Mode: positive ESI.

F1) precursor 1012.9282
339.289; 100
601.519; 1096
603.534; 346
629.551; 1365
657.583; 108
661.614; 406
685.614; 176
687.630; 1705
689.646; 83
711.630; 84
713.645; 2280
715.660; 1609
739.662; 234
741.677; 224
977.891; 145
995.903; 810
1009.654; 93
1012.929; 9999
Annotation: Level 3: TG 62:4 | C65H118O6 | [M+NH4]+. Elutes at 11.3 min.
Peak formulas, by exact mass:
1012.929 precursor
995.903 C65H119O6+ loss of NH3
977.891 C65H117O5+ loss of H2O + NH3
741.677 C49H89O4+
739.662 C49H87O4+
715.660 C47H87O4+
713.645 C47H85O4+
687.630 C45H83O4+
685.614 C45H81O4+
661.614 C43H81O4+
657.583 C43H77O4+
629.551 C41H73O4+
603.534 C39H71O4+
601.519 C39H69O4+
339.289 C21H39O3+

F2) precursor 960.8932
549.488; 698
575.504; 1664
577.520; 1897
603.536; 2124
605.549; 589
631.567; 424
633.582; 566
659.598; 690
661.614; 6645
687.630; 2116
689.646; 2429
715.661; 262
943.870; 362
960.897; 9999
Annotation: triacylglycerol; TG 58:2; C61H114O6; [M+NH4]+. Elutes at 11.3 min.
Peak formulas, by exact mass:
960.897 precursor
943.870 C61H115O6+ loss of NH3
689.646 C45H85O4+
687.630 C45H83O4+
661.614 C43H81O4+
659.598 C43H79O4+
633.582 C41H77O4+
631.567 C41H75O4+
605.549 C39H73O4+
603.536 C39H71O4+
577.520 C37H69O4+
575.504 C37H67O4+
549.488 C35H65O4+

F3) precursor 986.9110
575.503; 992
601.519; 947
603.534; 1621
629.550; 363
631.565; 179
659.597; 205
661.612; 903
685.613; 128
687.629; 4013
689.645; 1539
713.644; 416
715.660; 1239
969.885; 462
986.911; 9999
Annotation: [M+NH4]+ of TG 60:3, C63H116O6 (rule-based lipid annotation). Elutes at 11.3 min.
Peak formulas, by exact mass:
986.911 precursor
969.885 C63H117O6+ loss of NH3
715.660 C47H87O4+
713.644 C47H85O4+
689.645 C45H85O4+
687.629 C45H83O4+
661.612 C43H81O4+
659.597 C43H79O4+
631.565 C41H75O4+
629.550 C41H73O4+
603.534 C39H71O4+
601.519 C39H69O4+
575.503 C37H67O4+

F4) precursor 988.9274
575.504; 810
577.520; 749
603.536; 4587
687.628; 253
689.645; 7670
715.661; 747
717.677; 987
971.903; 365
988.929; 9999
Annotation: triacylglycerol; TG 60:2; C63H118O6; [M+NH4]+. Elutes at 11.5 min.
Peak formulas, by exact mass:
988.929 precursor
971.903 C63H119O6+ loss of NH3
717.677 C47H89O4+
715.661 C47H87O4+
689.645 C45H85O4+
603.536 C39H71O4+
577.520 C37H69O4+
575.504 C37H67O4+

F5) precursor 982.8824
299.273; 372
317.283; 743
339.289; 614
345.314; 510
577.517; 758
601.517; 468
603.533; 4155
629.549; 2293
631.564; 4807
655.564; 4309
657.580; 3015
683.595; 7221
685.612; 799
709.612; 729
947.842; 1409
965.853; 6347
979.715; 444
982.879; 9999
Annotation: Level 3: TG 60:5 | C63H112O6 | [M+NH4]+. Elutes at 10.9 min.
Peak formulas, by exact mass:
982.879 precursor
965.853 C63H113O6+ loss of NH3
947.842 C63H111O5+ loss of H2O + NH3
709.612 C47H81O4+
685.612 C45H81O4+
683.595 C45H79O4+
657.580 C43H77O4+
655.564 C43H75O4+
631.564 C41H75O4+
629.549 C41H73O4+
603.533 C39H71O4+
601.517 C39H69O4+
577.517 C37H69O4+
345.314 C24H41O+
339.289 C21H39O3+
317.283 C22H37O+
299.273 C22H35+

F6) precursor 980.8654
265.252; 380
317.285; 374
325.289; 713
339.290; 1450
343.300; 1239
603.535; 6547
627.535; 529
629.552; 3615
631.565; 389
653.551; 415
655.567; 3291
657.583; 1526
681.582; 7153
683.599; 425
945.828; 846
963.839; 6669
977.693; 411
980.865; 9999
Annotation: Level 3: TG 60:6 | C63H110O6 | [M+NH4]+. Sum composition; the individual chains are not resolved. Elutes at 10.8 min.
Peak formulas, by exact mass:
980.865 precursor
963.839 C63H111O6+ loss of NH3
945.828 C63H109O5+ loss of H2O + NH3
683.599 C45H79O4+
681.582 C45H77O4+
657.583 C43H77O4+
655.567 C43H75O4+
653.551 C43H73O4+
631.565 C41H75O4+
629.552 C41H73O4+
627.535 C41H71O4+
603.535 C39H71O4+
343.300 C24H39O+
339.290 C21H39O3+
325.289 C24H37+
317.285 C22H37O+
265.252 C18H33O+

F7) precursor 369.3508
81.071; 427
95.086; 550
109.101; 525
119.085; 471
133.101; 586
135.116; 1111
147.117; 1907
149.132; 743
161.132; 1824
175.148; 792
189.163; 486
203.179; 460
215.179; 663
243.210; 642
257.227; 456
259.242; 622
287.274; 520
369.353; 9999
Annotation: Composition C27H45+; not identified further. Class: Steroids and steroid derivatives. Elutes at 10.7 min.
Peak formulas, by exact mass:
369.353 precursor
287.274 C21H35+ loss of C6H10
259.242 C19H31+
257.227 C19H29+
243.210 C18H27+
215.179 C16H23+
203.179 C15H23+
189.163 C14H21+
175.148 C13H19+
161.132 C12H17+
149.132 C11H17+
147.117 C11H15+
135.116 C10H15+
133.101 C10H13+
119.085 C9H11+
109.101 C8H13+
95.086 C7H11+
81.071 C6H9+

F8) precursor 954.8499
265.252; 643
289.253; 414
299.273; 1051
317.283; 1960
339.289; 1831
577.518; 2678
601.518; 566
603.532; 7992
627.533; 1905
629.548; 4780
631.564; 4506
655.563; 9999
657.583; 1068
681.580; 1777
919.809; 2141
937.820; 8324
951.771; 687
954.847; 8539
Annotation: triacylglycerol; TG 58:5; C61H108O6; [M+NH4]+. Elutes at 10.7 min.
Peak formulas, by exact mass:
954.847 precursor
937.820 C61H109O6+ loss of NH3
919.809 C61H107O5+ loss of H2O + NH3
681.580 C45H77O4+
657.583 C43H77O4+
655.563 C43H75O4+
631.564 C41H75O4+
629.548 C41H73O4+
627.533 C41H71O4+
603.532 C39H71O4+
601.518 C39H69O4+
577.518 C37H69O4+
339.289 C21H39O3+
317.283 C22H37O+
299.273 C22H35+
289.253 C20H33O+
265.252 C18H33O+

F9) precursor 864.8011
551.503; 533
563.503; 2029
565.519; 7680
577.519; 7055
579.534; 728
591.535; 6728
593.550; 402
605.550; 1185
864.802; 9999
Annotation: Lipid: TG 51:1 (C54H102O6, [M+NH4]+). Elutes at 10.7 min.
Peak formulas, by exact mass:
864.802 precursor
605.550 C39H73O4+
593.550 C38H73O4+
591.535 C38H71O4+
579.534 C37H71O4+
577.519 C37H69O4+
565.519 C36H69O4+
563.503 C36H67O4+
551.503 C35H67O4+

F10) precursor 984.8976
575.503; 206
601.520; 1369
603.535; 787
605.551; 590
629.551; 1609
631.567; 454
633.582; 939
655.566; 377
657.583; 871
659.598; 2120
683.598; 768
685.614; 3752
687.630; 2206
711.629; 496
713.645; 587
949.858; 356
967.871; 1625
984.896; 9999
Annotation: triacylglycerol; TG 60:4; C63H114O6; [M+NH4]+. Elutes at 11.1 min.
Peak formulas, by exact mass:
984.896 precursor
967.871 C63H115O6+ loss of NH3
949.858 C63H113O5+ loss of H2O + NH3
713.645 C47H85O4+
711.629 C47H83O4+
687.630 C45H83O4+
685.614 C45H81O4+
683.598 C45H79O4+
659.598 C43H79O4+
657.583 C43H77O4+
655.566 C43H75O4+
633.582 C41H77O4+
631.567 C41H75O4+
629.551 C41H73O4+
605.551 C39H73O4+
603.535 C39H71O4+
601.520 C39H69O4+
575.503 C37H67O4+

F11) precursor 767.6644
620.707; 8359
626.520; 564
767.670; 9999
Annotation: Not annotated. Elutes at 11.5 min.

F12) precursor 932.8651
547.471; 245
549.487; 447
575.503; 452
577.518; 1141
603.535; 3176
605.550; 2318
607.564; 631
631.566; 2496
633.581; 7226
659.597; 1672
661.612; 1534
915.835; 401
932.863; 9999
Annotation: [M+NH4]+ of TG 56:2, C59H110O6 (rule-based lipid annotation). Only the total of carbons and double bonds is known. Elutes at 11.1 min.
Peak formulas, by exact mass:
932.863 precursor
915.835 C59H111O6+ loss of NH3
661.612 C43H81O4+
659.597 C43H79O4+
633.581 C41H77O4+
631.566 C41H75O4+
607.564 C39H75O4+
605.550 C39H73O4+
603.535 C39H71O4+
577.518 C37H69O4+
575.503 C37H67O4+
549.487 C35H65O4+

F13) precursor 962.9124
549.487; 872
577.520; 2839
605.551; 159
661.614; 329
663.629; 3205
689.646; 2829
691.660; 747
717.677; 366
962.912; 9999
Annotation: [M+NH4]+ of TG 58:1, C61H116O6 (rule-based lipid annotation). Elutes at 11.5 min.
Peak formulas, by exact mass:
962.912 precursor
717.677 C47H89O4+
691.660 C45H87O4+
689.646 C45H85O4+
663.629 C43H83O4+
661.614 C43H81O4+
605.551 C39H73O4+
577.520 C37H69O4+
549.487 C35H65O4+

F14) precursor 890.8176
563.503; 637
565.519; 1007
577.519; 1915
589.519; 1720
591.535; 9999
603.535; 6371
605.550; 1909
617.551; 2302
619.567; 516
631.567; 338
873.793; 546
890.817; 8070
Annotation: triacylglycerol; TG 53:2; C56H104O6; [M+NH4]+. Elutes at 10.7 min.
Peak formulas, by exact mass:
890.817 precursor
873.793 C56H105O6+ loss of NH3
619.567 C40H75O4+
617.551 C40H73O4+
605.550 C39H73O4+
603.535 C39H71O4+
591.535 C38H71O4+
589.519 C38H69O4+
577.519 C37H69O4+
565.519 C36H69O4+
563.503 C36H67O4+

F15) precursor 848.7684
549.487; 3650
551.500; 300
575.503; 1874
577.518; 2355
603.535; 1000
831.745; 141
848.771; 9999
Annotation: [M+NH4]+ of TG 50:2, C53H98O6 (rule-based lipid annotation). Only the total of carbons and double bonds is known. Elutes at 12.3 min.
Peak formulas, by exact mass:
848.771 precursor
603.535 C39H71O4+
577.518 C37H69O4+
575.503 C37H67O4+
551.500 C35H67O4+
549.487 C35H65O4+

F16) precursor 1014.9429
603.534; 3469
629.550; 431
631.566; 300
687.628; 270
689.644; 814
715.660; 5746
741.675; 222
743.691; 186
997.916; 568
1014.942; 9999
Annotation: Level 3: TG 62:3 | C65H120O6 | [M+NH4]+. Elutes at 11.6 min.
Peak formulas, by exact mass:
1014.942 precursor
997.916 C65H121O6+ loss of NH3
715.660 C47H87O4+
689.644 C45H85O4+
687.628 C45H83O4+
631.566 C41H75O4+
629.550 C41H73O4+
603.534 C39H71O4+

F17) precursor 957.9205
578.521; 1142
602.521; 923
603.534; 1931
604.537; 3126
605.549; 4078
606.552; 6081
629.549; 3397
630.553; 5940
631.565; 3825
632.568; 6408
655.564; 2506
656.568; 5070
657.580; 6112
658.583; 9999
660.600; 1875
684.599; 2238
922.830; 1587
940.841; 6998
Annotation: No confident match or formula. Elutes at 10.9 min.

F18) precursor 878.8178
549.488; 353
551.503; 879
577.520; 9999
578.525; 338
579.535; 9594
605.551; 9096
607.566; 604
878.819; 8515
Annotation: [M+NH4]+ of TG 52:1, C55H104O6 (rule-based lipid annotation). Only the total of carbons and double bonds is known. Elutes at 10.8 min.
Peak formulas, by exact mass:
878.819 precursor
607.566 C39H75O4+
605.551 C39H73O4+
579.535 C37H71O4+
577.520 C37H69O4+
551.503 C35H67O4+

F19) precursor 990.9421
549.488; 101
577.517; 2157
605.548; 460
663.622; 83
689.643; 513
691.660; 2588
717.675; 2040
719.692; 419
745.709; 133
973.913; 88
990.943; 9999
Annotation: Lipid: TG 60:1 (C63H120O6, [M+NH4]+). Only the total of carbons and double bonds is known. Elutes at 11.9 min.
Peak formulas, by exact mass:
990.943 precursor
745.709 C49H93O4+
719.692 C47H91O4+
717.675 C47H89O4+
691.660 C45H87O4+
689.643 C45H85O4+
605.548 C39H73O4+
577.517 C37H69O4+

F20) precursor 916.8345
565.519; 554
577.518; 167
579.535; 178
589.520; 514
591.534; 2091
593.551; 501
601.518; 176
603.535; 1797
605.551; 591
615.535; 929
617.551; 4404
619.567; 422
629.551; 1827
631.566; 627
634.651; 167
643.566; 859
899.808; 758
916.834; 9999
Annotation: triacylglycerol; TG 55:3; C58H106O6; [M+NH4]+. Elutes at 10.8 min.
Peak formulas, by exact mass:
916.834 precursor
899.808 C58H107O6+ loss of NH3
643.566 C42H75O4+
631.566 C41H75O4+
629.551 C41H73O4+
619.567 C40H75O4+
617.551 C40H73O4+
615.535 C40H71O4+
605.551 C39H73O4+
603.535 C39H71O4+
593.551 C38H73O4+
591.534 C38H71O4+
589.520 C38H69O4+
579.535 C37H71O4+
565.519 C36H69O4+

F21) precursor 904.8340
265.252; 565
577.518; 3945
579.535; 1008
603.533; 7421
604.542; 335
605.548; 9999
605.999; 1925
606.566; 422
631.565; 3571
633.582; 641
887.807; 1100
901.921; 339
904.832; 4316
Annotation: Level 3: TG 54:2 | C57H106O6 | [M+NH4]+. Sum composition; the individual chains are not resolved. Elutes at 10.8 min.
Peak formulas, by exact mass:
904.832 precursor
887.807 C57H107O6+ loss of NH3
633.582 C41H77O4+
631.565 C41H75O4+
605.548 C39H73O4+
603.533 C39H71O4+
579.535 C37H71O4+
577.518 C37H69O4+
265.252 C18H33O+

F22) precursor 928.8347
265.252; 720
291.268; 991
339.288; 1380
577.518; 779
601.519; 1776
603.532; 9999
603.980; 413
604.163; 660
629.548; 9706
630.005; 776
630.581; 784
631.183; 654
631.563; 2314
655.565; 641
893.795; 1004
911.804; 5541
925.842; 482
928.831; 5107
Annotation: Lipid: TG 56:4 (C59H106O6, [M+NH4]+). Sum composition; the individual chains are not resolved. Elutes at 10.7 min.
Peak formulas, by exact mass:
928.831 precursor
911.804 C59H107O6+ loss of NH3
893.795 C59H105O5+ loss of H2O + NH3
655.565 C43H75O4+
631.563 C41H75O4+
630.581 C41H76NO3+
629.548 C41H73O4+
603.532 C39H71O4+
601.519 C39H69O4+
577.518 C37H69O4+
339.288 C21H39O3+
291.268 C20H35O+
265.252 C18H33O+

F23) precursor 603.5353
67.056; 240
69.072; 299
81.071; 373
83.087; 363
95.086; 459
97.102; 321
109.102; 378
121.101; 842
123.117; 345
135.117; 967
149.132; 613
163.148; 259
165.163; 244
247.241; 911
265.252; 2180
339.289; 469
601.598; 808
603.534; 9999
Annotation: Likely formula C39H72O5 ([M+H-H2O]+, ion C39H71O4+). Class: Glycerolipids. Elutes at 10.6 min.
Peak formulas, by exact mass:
603.534 precursor
339.289 C21H39O3+
265.252 C18H33O+
247.241 C18H31+
165.163 C12H21+
163.148 C12H19+
149.132 C11H17+
135.117 C10H15+
123.117 C9H15+
121.101 C9H13+
109.102 C8H13+
97.102 C7H13+
95.086 C7H11+

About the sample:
Species: Homo sapiens
Medium: delipidated serum DMEM
Time: 24 h
Treatment: oleic acid
Strain: Huh7 Lok cell line
Method: QTOF positive mode
Dose: 200 uM
Material: cells
Genotype: empty vector
Dataset: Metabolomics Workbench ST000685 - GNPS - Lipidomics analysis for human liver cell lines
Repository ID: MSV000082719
